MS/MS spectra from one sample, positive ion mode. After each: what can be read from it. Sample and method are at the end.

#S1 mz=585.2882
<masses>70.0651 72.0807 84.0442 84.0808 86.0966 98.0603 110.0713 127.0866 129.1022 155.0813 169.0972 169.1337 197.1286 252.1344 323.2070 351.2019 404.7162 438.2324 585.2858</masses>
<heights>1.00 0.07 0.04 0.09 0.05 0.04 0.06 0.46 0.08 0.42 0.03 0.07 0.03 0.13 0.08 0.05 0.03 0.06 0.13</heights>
<ann>"C4H8N+" "C4H10N+" "C4H6NO+" "C5H10N+" "C5H12N+" "" "C5H8N3+" "C6H11N2O+" "C6H13N2O+" "C7H11N2O2+" "" "C9H17N2O+" "" "C12H18N3O3+" "" "" "" "" "C25H41N6O10+ precursor"</ann>
-> Likely formula C25H40N6O10 ([M+H]+, ion C25H41N6O10+). Class: Polypeptides. Eluted at 3.2 min.
Candidates for C25H40N6O10 [M+H]+, with the chance of each: CC(C)C(NC(=O)C1CCCN1C(=O)C1CCCN1C(=O)CN)C(=O)NC(CO)C(=O)NC(CCC(=O)O)C(=O)O (in silico) 0.21; something else 0.79

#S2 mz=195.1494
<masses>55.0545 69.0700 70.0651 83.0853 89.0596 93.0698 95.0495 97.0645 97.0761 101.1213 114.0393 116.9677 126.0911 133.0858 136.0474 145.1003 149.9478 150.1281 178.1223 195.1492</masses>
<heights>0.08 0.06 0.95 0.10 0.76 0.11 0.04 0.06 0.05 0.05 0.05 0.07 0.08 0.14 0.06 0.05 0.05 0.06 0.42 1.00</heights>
<ann>"C4H7+" "C5H9+" "C4H8N+" "C6H11+" "" "C7H9+" "C6H7O+" "C6H9O+ loss of C5H10N2" "C5H9N2+ loss of C6H10O" "" "" "" "C7H12NO+ loss of C4H7N" "" "" "" "" "C10H16N+ loss of CH3NO" "C11H16NO+ loss of NH3" "C11H19N2O+ precursor"</ann>
-> Ion formula C11H19N2O+; adduct and structure open. Eluted at 3.3 min.
Candidates for C11H18N2O [M+H]+, with the chance of each: 2-amino-N-but-3-ynylcyclohexane-1-carboxamide, C#CCCNC(=O)C1CCCCC1N 0.07; 3-amino-N-but-3-ynylcyclohexane-1-carboxamide, C#CCCNC(=O)C1CCCC(N)C1 0.05; something else 0.88

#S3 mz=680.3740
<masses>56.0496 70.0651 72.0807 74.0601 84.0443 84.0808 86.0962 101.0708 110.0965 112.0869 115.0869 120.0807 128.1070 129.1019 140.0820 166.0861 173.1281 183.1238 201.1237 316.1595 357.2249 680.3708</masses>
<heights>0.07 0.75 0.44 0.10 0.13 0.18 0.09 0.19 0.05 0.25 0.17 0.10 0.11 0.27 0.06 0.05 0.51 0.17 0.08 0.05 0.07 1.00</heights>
<ann>"C3H6N+" "C4H8N+" "C4H10N+" "C3H8NO+" "C4H6NO+" "C5H10N+" "C5H12N+" "C4H9N2O+" "C7H12N+" "C5H10N3+" "C5H11N2O+" "C8H10N+" "C7H14NO+" "C6H13N2O+" "C6H10N3O+" "C9H12NO2+" "C8H17N2O2+" "C8H15N4O+" "C9H17N2O3+" "C11H26NO9+" "C15H29N6O4+" "C30H50N9O9+ precursor"</ann>
-> Likely formula C30H49N9O9 ([M+H]+, ion C30H50N9O9+). Class: Carboxylic acids and derivatives. Eluted at 3.6 min.

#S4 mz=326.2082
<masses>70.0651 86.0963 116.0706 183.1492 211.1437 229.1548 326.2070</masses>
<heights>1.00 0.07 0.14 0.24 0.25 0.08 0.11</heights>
<ann>"C4H8N+" "C5H12N+" "C5H10NO2+" "C10H19N2O+" "C11H19N2O2+" "C11H21N2O3+ loss of C5H7NO" "C16H28N3O4+ precursor"</ann>
-> Likely formula C16H27N3O4 ([M+H]+, ion C16H28N3O4+). Eluted at 3.7 min.
Candidates for C16H27N3O4 [M+H]+, with the chance of each: Pro-Ile-Pro, CCC(C)C(NC(=O)C1CCCN1)C(=O)N1CCCC1C(=O)O 0.15; Ile-Pro-Pro, CCC(C)C(N)C(=O)N1CCCC1C(=O)N1CCCC1C(=O)O 0.08; Pro-Leu-Pro, CC(C)CC(NC(=O)C1CCCN1)C(=O)N1CCCC1C(=O)O 0.07; something else 0.70

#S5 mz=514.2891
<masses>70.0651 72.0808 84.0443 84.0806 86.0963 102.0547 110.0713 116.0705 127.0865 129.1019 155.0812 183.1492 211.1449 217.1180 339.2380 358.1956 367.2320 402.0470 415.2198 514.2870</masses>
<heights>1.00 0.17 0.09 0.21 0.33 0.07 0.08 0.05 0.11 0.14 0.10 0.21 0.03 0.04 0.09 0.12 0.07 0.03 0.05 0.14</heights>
<ann>"C4H8N+" "C4H10N+" "C4H6NO+" "C5H10N+" "C5H12N+" "C4H8NO2+" "C5H8N3+" "C5H10NO2+" "C6H11N2O+" "C6H13N2O+" "C7H11N2O2+" "C10H19N2O+" "" "" "" "C16H28N3O6+" "" "" "" "C23H40N5O8+ precursor"</ann>
-> Likely formula C23H39N5O8 ([M+H]+, ion C23H40N5O8+). Class: Polypeptides. Eluted at 3.7 min.
Candidates for C23H39N5O8 [M+H]+, with the chance of each: CCC(C)C(NC(=O)C1CCCN1C(=O)CNC(=O)C(N)C(C)C)C(=O)NC(CCC(=O)O)C(=O)O (in silico) 0.18; something else 0.82

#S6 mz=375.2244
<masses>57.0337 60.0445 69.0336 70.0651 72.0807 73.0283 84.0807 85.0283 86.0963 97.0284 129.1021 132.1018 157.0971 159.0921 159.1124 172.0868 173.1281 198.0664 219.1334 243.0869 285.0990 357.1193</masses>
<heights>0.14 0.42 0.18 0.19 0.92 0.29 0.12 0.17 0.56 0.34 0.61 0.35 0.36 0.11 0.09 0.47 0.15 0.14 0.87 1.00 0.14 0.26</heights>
<ann>"C3H5O+" "C2H6NO+" "C4H5O+" "C4H8N+" "C4H10N+" "C3H5O2+" "C5H10N+" "C4H5O2+" "C5H12N+" "C5H5O2+" "C6H13N2O+" "C6H14NO2+" "C7H13N2O2+" "C10H11N2+" "C7H15N2O2+" "C10H10N3+" "C8H17N2O2+" "C11H8N3O+" "C9H19N2O4+" "C11H15O6+" "" ""</ann>
-> Likely formula C16H30N4O6 ([M+H]+, ion C16H31N4O6+). Class: Polypeptides. Eluted at 3.9 min.
Candidates for C16H30N4O6 [M+H]+, with the chance of each: CC(C)CC(NC(=O)C(CO)NC(=O)C(NC(=O)CN)C(C)C)C(=O)O (in silico) 0.10; CCC(C)C(NC(=O)C(CO)NC(=O)C(NC(=O)CN)C(C)C)C(=O)O (in silico) 0.03; something else 0.87

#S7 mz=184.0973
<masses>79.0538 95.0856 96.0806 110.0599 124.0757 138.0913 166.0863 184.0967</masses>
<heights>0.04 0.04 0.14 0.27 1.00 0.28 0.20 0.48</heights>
<ann>"" "" "C6H10N+ loss of C3H4O3" "C6H8NO+ loss of C3H6O2" "C7H10NO+ loss of C2H4O2" "C8H12NO+ loss of CH2O2" "C9H12NO2+ loss of H2O" "C9H14NO3+ precursor"</ann>
-> Likely formula C9H13NO3 ([M+H]+, ion C9H14NO3+). Eluted at 4.0 min.
Candidates for C9H13NO3 [M+H]+, with the chance of each: CC1(C)OC(=O)C2C(=O)NCCC21 0.07; O=C(O)CC12CCCN1C(=O)CC2 (in silico) 0.04; something else 0.89

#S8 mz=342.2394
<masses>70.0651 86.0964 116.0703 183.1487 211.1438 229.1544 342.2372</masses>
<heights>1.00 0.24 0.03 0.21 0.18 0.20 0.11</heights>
<ann>"C4H8N+" "C5H12N+" "" "C10H19N2O+" "C11H19N2O2+" "C11H21N2O3+" "C17H32N3O4+ precursor"</ann>
-> Putatively diprotin A (C17H31N3O4, [M+H]+): CCC(C)C(N)C(=O)N1CCCC1C(=O)NC(C(=O)O)C(C)CC No standard was run, so an isomer is possible. Compound class: Organic acids and derivatives / Carboxylic acids and derivatives. Eluted at 4.2 min.

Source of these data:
Source: Mus musculus
Instrument: Q Exactive
Title: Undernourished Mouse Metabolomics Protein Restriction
